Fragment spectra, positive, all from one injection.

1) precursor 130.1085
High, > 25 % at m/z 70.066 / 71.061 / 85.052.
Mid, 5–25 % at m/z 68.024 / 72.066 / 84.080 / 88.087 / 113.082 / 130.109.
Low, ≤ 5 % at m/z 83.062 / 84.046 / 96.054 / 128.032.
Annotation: Ion C4H12N5+, likely [M+H]+ of C4H11N5; structure open. Likely class: Organonitrogen compounds. Estimated probability 0.97. Elutes at 19 s.
Annotated peaks: m/z 71.061 C3H7N2+ loss of CH5N3; m/z 88.087 C3H10N3+ loss of CH2N2; m/z 113.082 C4H9N4+ loss of NH3; m/z 130.109 C4H12N5+ (precursor)

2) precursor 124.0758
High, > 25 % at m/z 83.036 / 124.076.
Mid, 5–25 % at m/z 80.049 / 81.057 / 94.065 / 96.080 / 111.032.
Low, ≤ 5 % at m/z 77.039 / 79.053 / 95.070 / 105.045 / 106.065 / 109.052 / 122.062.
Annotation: Ion C7H10NO+, likely [M+H]+ of C7H9NO; structure open. Likely class: Pyridines and derivatives. Estimated probability 0.98. Elutes at 23 s.
Annotated peaks: m/z 77.039 C6H5+ loss of CH5NO; m/z 80.049 C5H6N+ loss of C2H4O; m/z 94.065 C6H8N+ loss of CH2O; m/z 96.080 C6H10N+ loss of CO; m/z 109.052 C6H7NO+•; m/z 124.076 C7H10NO+ (precursor)

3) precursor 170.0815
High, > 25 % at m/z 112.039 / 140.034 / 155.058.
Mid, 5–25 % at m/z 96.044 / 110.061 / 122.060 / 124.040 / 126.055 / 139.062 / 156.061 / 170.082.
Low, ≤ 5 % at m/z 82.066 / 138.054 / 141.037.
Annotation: Ion C8H12NO3+, likely [M+H]+ of C8H11NO3; structure open. Estimated probability 0.98. Elutes at 24 s.
Chance of each structure for C8H11NO3 [M+H]+: 0.06 4-amino-2,5-dimethoxyphenol, COc1cc(O)c(OC)cc1N; 0.04 5-amino-2,4-dimethoxyphenol, COc1cc(OC)c(O)cc1N; 0.90 something else
Annotated peaks: m/z 82.066 C5H8N+ loss of C3H4O3; m/z 96.044 C5H6NO+ loss of C3H6O2; m/z 110.061 C6H8NO+ loss of C2H4O2; m/z 112.039 C5H6NO2+ loss of C3H6O; m/z 122.060 C7H8NO+ loss of CH4O2; m/z 124.040 C6H6NO2+ loss of C2H6O; m/z 126.055 C6H8NO2+ loss of C2H4O; m/z 140.034 C6H6NO3+ loss of C2H6; m/z 155.058 C7H9NO3+•; m/z 170.082 C8H12NO3+ (precursor)

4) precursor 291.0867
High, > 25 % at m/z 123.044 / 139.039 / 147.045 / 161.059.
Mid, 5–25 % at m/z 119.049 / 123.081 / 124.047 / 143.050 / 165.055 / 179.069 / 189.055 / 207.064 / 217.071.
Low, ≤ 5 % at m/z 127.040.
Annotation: Neutral formula C15H14O6 ([M+H]+); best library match epicatechin, SMILES c1c(O)cc(O)c2c1OC(c1ccc(O)c(O)c1)C(O)C2. Alternative with the same formula: 3`,4,4`,5,7-Pentahydroxyflavan (Oc1cc(O)c2c(c1)OC(c1ccc(O)c(O)c1)CC2O). Class: Phenylpropanoids and polyketides > Flavonoids. Elutes at 89 s.
Annotated peaks: m/z 123.044 C7H7O2+ loss of C8H8O4; m/z 127.040 C6H7O3+ loss of C9H8O3; m/z 139.039 C7H7O3+ loss of C8H8O3; m/z 143.050 C10H7O+ loss of C5H8O5; m/z 147.045 C9H7O2+ loss of C6H8O4; m/z 165.055 C9H9O3+ loss of C6H6O3; m/z 189.055 C11H9O3+ loss of C4H6O3

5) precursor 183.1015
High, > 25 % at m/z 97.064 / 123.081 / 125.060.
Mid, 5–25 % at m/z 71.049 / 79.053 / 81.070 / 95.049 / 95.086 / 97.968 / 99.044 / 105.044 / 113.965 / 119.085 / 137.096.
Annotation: Ion C10H15O3+, likely [M+H]+ of C10H14O3; structure open. Estimated probability 0.93. Elutes at 90 s.
Annotated peaks: m/z 71.049 C4H7O+ loss of C6H8O2; m/z 81.070 C6H9+ loss of C4H6O3; m/z 95.049 C6H7O+ loss of C4H8O2; m/z 95.086 C7H11+ loss of C3H4O3; m/z 97.064 C6H9O+ loss of C4H6O2; m/z 99.044 C5H7O2+ loss of C5H8O; m/z 123.081 C8H11O+ loss of C2H4O2; m/z 125.060 C7H9O2+ loss of C3H6O; m/z 137.096 C9H13O+ loss of CH2O2

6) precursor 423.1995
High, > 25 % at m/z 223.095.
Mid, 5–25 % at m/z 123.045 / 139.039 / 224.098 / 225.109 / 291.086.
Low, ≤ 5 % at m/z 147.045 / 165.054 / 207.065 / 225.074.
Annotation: The ion is C20H32NaO8+. Estimated probability 0.95. Elutes at 99 s.
Annotated peaks: m/z 123.045 C7H7O2+; m/z 139.039 C7H7O3+; m/z 223.095 C10H16NaO4+; m/z 225.074 C9H14NaO5+ loss of C11H18O3; m/z 291.086 C13H16NaO6+ loss of C7H16O2

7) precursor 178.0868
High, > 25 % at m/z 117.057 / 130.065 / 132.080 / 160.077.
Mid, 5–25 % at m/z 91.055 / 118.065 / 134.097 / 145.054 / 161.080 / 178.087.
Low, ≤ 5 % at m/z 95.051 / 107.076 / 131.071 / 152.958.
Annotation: Ion C10H12NO2+, likely [M+H]+ of C10H11NO2; structure open. Estimated probability 0.97. Elutes at 117 s.
Chance of each structure for C10H11NO2 [M+H]+: 0.33 3-[2-(methylamino)phenyl]prop-2-enoic acid, CNc1ccccc1C=CC(=O)O; 0.67 something else
Annotated peaks: m/z 91.055 C7H7+ loss of C3H5NO2; m/z 95.051 C6H7O+ loss of C4H5NO; m/z 117.057 C8H7N+•; m/z 118.065 C8H8N+ loss of C2H4O2; m/z 134.097 C9H12N+ loss of CO2; m/z 145.054 C9H7NO+•; m/z 160.077 C10H10NO+ loss of H2O; m/z 178.087 C10H12NO2+ (precursor)

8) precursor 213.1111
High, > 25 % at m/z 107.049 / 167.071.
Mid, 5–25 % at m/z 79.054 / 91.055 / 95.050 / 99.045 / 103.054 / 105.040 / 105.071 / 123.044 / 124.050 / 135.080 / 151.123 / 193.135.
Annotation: Ion C11H17O4+, likely [M+H]+ of C11H16O4; structure open. Likely class: Phenols. Estimated probability 0.96. Elutes at 148 s.
Annotated peaks: m/z 79.054 C6H7+ loss of C5H10O4; m/z 91.055 C7H7+ loss of C4H10O4; m/z 95.050 C6H7O+ loss of C5H10O3; m/z 99.045 C5H7O2+ loss of C6H10O2; m/z 103.054 C8H7+ loss of C3H10O4; m/z 105.071 C8H9+ loss of C3H8O4; m/z 107.049 C7H7O+ loss of C4H10O3; m/z 123.044 C7H7O2+ loss of C4H10O2; m/z 135.080 C9H11O+ loss of C2H6O3; m/z 167.071 C9H11O3+ loss of C2H6O

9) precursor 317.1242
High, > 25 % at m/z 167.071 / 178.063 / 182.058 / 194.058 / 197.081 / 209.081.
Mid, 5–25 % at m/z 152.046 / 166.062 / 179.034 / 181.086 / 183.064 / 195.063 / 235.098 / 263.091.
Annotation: Ion C14H21O8+, likely [M+H]+ of C14H20O8; structure open. Estimated probability 0.94. Elutes at 150 s.
Annotated peaks: m/z 166.062 C9H10O3+•; m/z 167.071 C9H11O3+ loss of C5H10O5; m/z 178.063 C10H10O3+•; m/z 181.086 C10H13O3+ loss of C4H8O5; m/z 182.058 C9H10O4+•; m/z 194.058 C10H10O4+•; m/z 197.081 C10H13O4+ loss of C4H8O4; m/z 209.081 C11H13O4+ loss of C3H8O4; m/z 235.098 C13H15O4+ loss of CH6O4; m/z 263.091 C14H15O5+ loss of 3 H2O

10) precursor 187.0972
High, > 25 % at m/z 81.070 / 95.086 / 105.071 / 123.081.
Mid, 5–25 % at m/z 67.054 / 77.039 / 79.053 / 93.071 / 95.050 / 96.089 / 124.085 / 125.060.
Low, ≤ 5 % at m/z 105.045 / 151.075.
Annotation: Ion C9H15O4+, likely [M+H]+ of C9H14O4; structure open. Estimated probability 0.99. Elutes at 155 s.
Annotated peaks: m/z 67.054 C5H7+ loss of C4H8O4; m/z 77.039 C6H5+ loss of C3H10O4; m/z 81.070 C6H9+ loss of C3H6O4; m/z 93.071 C7H9+ loss of C2H6O4; m/z 95.050 C6H7O+ loss of C3H8O3; m/z 95.086 C7H11+ loss of C2H4O4; m/z 105.071 C8H9+ loss of CH6O4; m/z 123.081 C8H11O+ loss of CH2O2 + H2O; m/z 125.060 C7H9O2+ loss of C2H6O2

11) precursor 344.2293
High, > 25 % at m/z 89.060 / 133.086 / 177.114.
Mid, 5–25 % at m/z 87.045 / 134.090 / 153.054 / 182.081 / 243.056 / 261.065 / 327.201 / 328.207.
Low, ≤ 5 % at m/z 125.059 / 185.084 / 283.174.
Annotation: [M+NH4]+ of C14H30O8: heptaethylene glycol, OCCOCCOCCOCCOCCOCCOCCO. Likely class: Organooxygen compounds. Estimated probability 0.93. Elutes at 158 s.
Chance of each structure for C14H30O8 [M+NH4]+: 0.93 heptaethylene glycol, OCCOCCOCCOCCOCCOCCOCCO; 0.07 something else
Annotated peaks: m/z 87.045 C4H7O2+; m/z 89.060 C4H9O2+ (piece *CCOCCO); m/z 133.086 C6H13O3+ (piece *CCOCCOCCO); m/z 177.114 C8H17O4+ (piece *CCOCCOCCOCCO); m/z 182.081 C9H12NO3+ loss of C5H22O5; m/z 327.201 C14H31O8+ loss of NH3

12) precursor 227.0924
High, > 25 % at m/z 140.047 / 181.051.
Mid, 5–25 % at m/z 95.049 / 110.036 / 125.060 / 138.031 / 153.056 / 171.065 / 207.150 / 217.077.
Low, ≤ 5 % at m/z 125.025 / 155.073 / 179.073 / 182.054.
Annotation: Ion C11H15O5+, likely [M+H]+ of C11H14O5; structure open. Likely class: Organooxygen compounds. Estimated probability 0.96. Elutes at 159 s.
Chance of each structure for C11H14O5 [M+H]+: 0.49 COc1cc(C(=O)CCO)cc(OC)c1O; 0.04 3-hydroxy-1-(3-hydroxy-4,5-dimethoxyphenyl)propan-1-one, COc1cc(C(=O)CCO)cc(O)c1OC; 0.47 something else
Annotated peaks: m/z 95.049 C6H7O+ loss of C5H8O4; m/z 125.025 C6H5O3+ loss of C5H10O2; m/z 125.060 C7H9O2+ loss of C4H6O3; m/z 140.047 C7H8O3+•; m/z 153.056 C8H9O3+ loss of C3H6O2; m/z 181.051 C9H9O4+ loss of C2H6O

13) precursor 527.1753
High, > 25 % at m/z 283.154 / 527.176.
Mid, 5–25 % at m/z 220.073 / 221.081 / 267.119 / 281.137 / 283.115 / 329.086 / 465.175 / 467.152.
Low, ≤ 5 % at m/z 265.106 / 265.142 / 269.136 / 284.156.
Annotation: Ion C22H32NaO13+, likely [M+Na]+ of C22H32O13; structure open. Estimated probability 0.91. Elutes at 166 s.
Chance of each structure for C22H32O13 [M+Na]+: 0.16 COc1cc(CC(O)CO)ccc1OC1OC(COC(=O)CC(C)(O)CC(=O)O)C(O)C(O)C1O (in silico); 0.84 something else
Annotated peaks: m/z 220.073 C10H13NaO4+•; m/z 265.106 C12H18NaO5+; m/z 265.142 C13H22NaO4+; m/z 267.119 C21H15+; m/z 269.136 C12H22NaO5+; m/z 281.137 C13H22NaO5+; m/z 329.086 C12H18NaO9+ loss of C10H14O4; m/z 465.175 C21H30NaO10+ loss of CH2O3; m/z 467.152 C20H28NaO11+ loss of C2H4O2; m/z 527.176 C22H32NaO13+ (precursor)

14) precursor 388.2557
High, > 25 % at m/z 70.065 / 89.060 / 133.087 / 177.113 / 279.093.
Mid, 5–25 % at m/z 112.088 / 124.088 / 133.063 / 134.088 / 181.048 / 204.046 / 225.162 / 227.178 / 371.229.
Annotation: The ion is C16H38NO9+. Likely class: Organooxygen compounds. Estimated probability 0.99. Elutes at 168 s.
Annotated peaks: m/z 89.060 C4H9O2+; m/z 133.087 C6H13O3+; m/z 177.113 C8H17O4+; m/z 371.229 C16H35O9+ loss of NH3

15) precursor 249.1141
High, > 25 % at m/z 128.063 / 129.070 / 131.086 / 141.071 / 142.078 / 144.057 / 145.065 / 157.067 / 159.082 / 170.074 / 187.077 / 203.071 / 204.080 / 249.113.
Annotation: The ion is C14H17O4+. Estimated probability 1.00. Elutes at 188 s.
Annotated peaks: m/z 128.063 C10H8+•; m/z 129.070 C10H9+ loss of C4H8O4; m/z 131.086 C10H11+ loss of C4H6O4; m/z 141.071 C11H9+ loss of C3H8O4; m/z 142.078 C11H10+•; m/z 144.057 C10H8O+•; m/z 145.065 C10H9O+ loss of C4H8O3; m/z 157.067 C11H9O+ loss of C3H8O3; m/z 159.082 C11H11O+ loss of C3H6O3; m/z 170.074 C12H10O+•; m/z 187.077 C12H11O2+ loss of C2H6O2; m/z 203.071 C12H11O3+ loss of C2H6O; m/z 204.080 C12H12O3+•; m/z 249.113 C14H17O4+ (precursor)

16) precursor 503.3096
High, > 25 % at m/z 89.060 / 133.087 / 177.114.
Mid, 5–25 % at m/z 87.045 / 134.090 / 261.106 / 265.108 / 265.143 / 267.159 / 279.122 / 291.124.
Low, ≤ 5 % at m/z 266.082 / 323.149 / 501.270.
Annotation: C22H46O12, [M+H]+: undecaethylene glycol or an isomer (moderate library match). OCCOCCOCCOCCOCCOCCOCCOCCOCCOCCOCCO. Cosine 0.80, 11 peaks. Elutes at 192 s.
Annotated peaks: m/z 87.045 C4H7O2+; m/z 89.060 C4H9O2+; m/z 133.087 C6H13O3+; m/z 177.114 C8H17O4+

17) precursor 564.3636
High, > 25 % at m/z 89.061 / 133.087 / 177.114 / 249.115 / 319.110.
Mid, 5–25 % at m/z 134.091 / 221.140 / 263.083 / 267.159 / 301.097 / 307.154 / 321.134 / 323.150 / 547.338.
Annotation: Level 3: C24H50O13 | [M+NH4]+ | dodecaethylene glycol or isomer | OCCOCCOCCOCCOCCOCCOCCOCCOCCOCCOCCOCCO. (Organooxygen compounds). Elutes at 198 s.
Annotated peaks: m/z 89.061 C4H9O2+; m/z 133.087 C6H13O3+; m/z 177.114 C8H17O4+; m/z 221.140 C10H21O5+; m/z 547.338 C24H51O13+ loss of NH3

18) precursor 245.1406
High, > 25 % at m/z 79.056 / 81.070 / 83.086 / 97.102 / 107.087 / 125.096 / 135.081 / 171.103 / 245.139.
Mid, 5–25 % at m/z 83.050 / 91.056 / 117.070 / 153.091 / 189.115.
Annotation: The ion is C12H21O5+. Estimated probability 0.99. Elutes at 199 s.
Annotated peaks: m/z 81.070 C6H9+ loss of C6H12O5; m/z 83.050 C5H7O+ loss of C7H14O4; m/z 83.086 C6H11+ loss of C6H10O5; m/z 97.102 C7H13+ loss of C5H8O5; m/z 107.087 C8H11+ loss of C4H10O5; m/z 117.070 C9H9+ loss of C3H12O5; m/z 125.096 C8H13O+ loss of C4H8O4; m/z 135.081 C9H11O+ loss of C3H10O4; m/z 153.091 C9H13O2+ loss of C3H8O3; m/z 171.103 C9H15O3+ loss of C3H6O2; m/z 245.139 C12H21O5+ (precursor)

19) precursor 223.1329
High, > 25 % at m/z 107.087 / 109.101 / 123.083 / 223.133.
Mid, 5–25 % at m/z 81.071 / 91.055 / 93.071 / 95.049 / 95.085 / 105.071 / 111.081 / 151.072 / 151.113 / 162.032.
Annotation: The ion is C13H19O3+. Estimated probability 0.90. Elutes at 203 s.
Annotated peaks: m/z 81.071 C6H9+ loss of C7H10O3; m/z 91.055 C7H7+ loss of C6H12O3; m/z 93.071 C7H9+ loss of C6H10O3; m/z 95.049 C6H7O+ loss of C7H12O2; m/z 95.085 C7H11+ loss of C6H8O3; m/z 105.071 C8H9+ loss of C5H10O3; m/z 107.087 C8H11+ loss of C5H8O3; m/z 109.101 C8H13+ loss of C5H6O3; m/z 111.081 C7H11O+ loss of C6H8O2; m/z 151.113 C10H15O+ loss of C3H4O2; m/z 223.133 C13H19O3+ (precursor)

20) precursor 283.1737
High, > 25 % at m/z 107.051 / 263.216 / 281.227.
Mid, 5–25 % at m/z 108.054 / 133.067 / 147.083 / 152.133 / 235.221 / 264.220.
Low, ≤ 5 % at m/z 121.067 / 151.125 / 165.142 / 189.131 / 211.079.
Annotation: No confident match or formula. Elutes at 245 s.

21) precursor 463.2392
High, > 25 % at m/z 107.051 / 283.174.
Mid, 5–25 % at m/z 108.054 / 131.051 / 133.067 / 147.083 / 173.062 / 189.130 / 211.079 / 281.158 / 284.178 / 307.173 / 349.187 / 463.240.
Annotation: Unassigned. Elutes at 246 s.

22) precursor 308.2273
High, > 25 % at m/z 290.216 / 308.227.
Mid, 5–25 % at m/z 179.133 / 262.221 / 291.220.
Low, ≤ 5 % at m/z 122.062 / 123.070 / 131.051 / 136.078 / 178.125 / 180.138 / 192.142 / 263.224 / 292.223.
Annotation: Not annotated. Elutes at 250 s.

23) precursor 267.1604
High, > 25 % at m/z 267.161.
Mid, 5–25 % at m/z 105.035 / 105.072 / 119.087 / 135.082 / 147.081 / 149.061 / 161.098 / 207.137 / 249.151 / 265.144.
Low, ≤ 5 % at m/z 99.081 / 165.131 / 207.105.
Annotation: The ion is C15H23O4+. Estimated probability 1.00. Elutes at 282 s.
Annotated peaks: m/z 99.081 C6H11O+ loss of C9H12O3; m/z 105.035 C7H5O+ loss of C8H18O3; m/z 119.087 C9H11+ loss of C6H12O4; m/z 135.082 C9H11O+ loss of C6H12O3; m/z 147.081 C10H11O+ loss of C5H12O3; m/z 149.061 C9H9O2+ loss of C6H14O2; m/z 161.098 C11H13O+ loss of C4H10O3; m/z 249.151 C15H21O3+ loss of H2O; m/z 267.161 C15H23O4+ (precursor)

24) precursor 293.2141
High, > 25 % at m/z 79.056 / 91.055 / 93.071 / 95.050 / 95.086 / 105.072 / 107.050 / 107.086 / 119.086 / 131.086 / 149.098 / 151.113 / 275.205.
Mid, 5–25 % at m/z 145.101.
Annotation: The ion is C18H29O3+. Estimated probability 1.00. Elutes at 325 s.
Annotated peaks: m/z 79.056 C6H7+; m/z 91.055 C7H7+; m/z 93.071 C7H9+; m/z 95.050 C6H7O+ loss of C12H22O2; m/z 95.086 C7H11+ loss of C11H18O3; m/z 105.072 C8H9+ loss of C10H20O3; m/z 107.050 C7H7O+ loss of C11H22O2; m/z 107.086 C8H11+ loss of C10H18O3; m/z 119.086 C9H11+ loss of C9H18O3; m/z 131.086 C10H11+ loss of C8H18O3; m/z 145.101 C11H13+ loss of C7H16O3; m/z 149.098 C10H13O+ loss of C8H16O2; m/z 151.113 C10H15O+ loss of C8H14O2

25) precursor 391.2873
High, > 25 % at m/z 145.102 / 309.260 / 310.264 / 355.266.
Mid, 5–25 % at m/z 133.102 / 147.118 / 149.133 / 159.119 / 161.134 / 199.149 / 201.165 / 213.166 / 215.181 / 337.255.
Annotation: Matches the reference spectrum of 12-Ketolithocholic acid. Formula C24H38O4, ion [M+H]+, structure CC(CCC(=O)O)C1CCC2C3CCC4CC(O)CCC4(C)C3CC(=O)C12C. Regioisomers cannot be ruled out by MS2. (Steroids and steroid derivatives). Elutes at 338 s.
Annotated peaks: m/z 133.102 C10H13+; m/z 145.102 C11H13+; m/z 147.118 C11H15+; m/z 149.133 C11H17+; m/z 161.134 C12H17+; m/z 199.149 C15H19+ loss of C9H20O4; m/z 201.165 C15H21+ loss of C9H18O4; m/z 213.166 C16H21+ loss of C8H18O4; m/z 215.181 C16H23+ loss of C8H16O4; m/z 309.260 C23H33+ loss of CH6O4; m/z 337.255 C24H33O+ loss of 3 H2O; m/z 355.266 C24H35O2+ loss of 2 H2O

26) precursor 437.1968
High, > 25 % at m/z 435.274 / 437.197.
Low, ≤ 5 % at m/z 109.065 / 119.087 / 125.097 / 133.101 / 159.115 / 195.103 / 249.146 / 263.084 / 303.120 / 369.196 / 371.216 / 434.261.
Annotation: Not annotated. Elutes at 345 s.

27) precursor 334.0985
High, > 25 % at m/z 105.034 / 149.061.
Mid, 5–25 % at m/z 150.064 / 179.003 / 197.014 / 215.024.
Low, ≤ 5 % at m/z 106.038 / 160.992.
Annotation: No confident match or formula. Elutes at 358 s.

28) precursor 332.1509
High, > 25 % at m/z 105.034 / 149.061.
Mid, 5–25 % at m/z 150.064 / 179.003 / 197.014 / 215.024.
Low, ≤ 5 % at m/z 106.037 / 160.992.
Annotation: [M+NH4]+ of C18H18O5: Diethylene glycol dibenzoate, O=C(OCCOCCOC(=O)c1ccccc1)c1ccccc1. Likely class: Benzene and substituted derivatives. Estimated probability 0.95. Elutes at 360 s.
Chance of each structure for C18H18O5 [M+NH4]+: 0.95 Diethylene glycol dibenzoate, O=C(OCCOCCOC(=O)c1ccccc1)c1ccccc1; 0.05 something else
Annotated peaks: m/z 105.034 C7H5O+ benzoyl; m/z 149.061 C9H9O2+ (piece *CCOC(=O)c1ccccc1)

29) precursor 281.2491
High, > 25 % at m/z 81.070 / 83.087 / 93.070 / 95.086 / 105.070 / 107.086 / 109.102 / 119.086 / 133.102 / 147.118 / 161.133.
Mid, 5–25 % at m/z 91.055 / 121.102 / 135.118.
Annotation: The ion is C18H33O2+. Likely class: Fatty Acyls. Estimated probability 1.00. Elutes at 362 s.
Annotated peaks: m/z 81.070 C6H9+; m/z 83.087 C6H11+ loss of C12H22O2; m/z 91.055 C7H7+ loss of C11H26O2; m/z 93.070 C7H9+ loss of C11H24O2; m/z 95.086 C7H11+ loss of C11H22O2; m/z 105.070 C8H9+ loss of C10H24O2; m/z 107.086 C8H11+ loss of C10H22O2; m/z 109.102 C8H13+ loss of C10H20O2; m/z 119.086 C9H11+ loss of C9H22O2; m/z 121.102 C9H13+ loss of C9H20O2; m/z 133.102 C10H13+ loss of C8H20O2; m/z 135.118 C10H15+ loss of C8H18O2; m/z 147.118 C11H15+ loss of C7H18O2

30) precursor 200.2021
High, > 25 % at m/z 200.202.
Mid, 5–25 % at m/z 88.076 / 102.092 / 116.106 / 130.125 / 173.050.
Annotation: Ion C12H26NO+, likely [M+H]+ of C12H25NO; structure open. Estimated probability 0.98. Elutes at 369 s.
Chance of each structure for C12H25NO [M+H]+: 0.43 Dodecanamide, CCCCCCCCCCCC(N)=O; 0.57 something else
Annotated peaks: m/z 88.076 C4H10NO+ loss of C8H16; m/z 102.092 C5H12NO+ loss of C7H14; m/z 200.202 C12H26NO+ (precursor)

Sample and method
Organism listed for the study: Mus musculus
Instrument: impact
Preparation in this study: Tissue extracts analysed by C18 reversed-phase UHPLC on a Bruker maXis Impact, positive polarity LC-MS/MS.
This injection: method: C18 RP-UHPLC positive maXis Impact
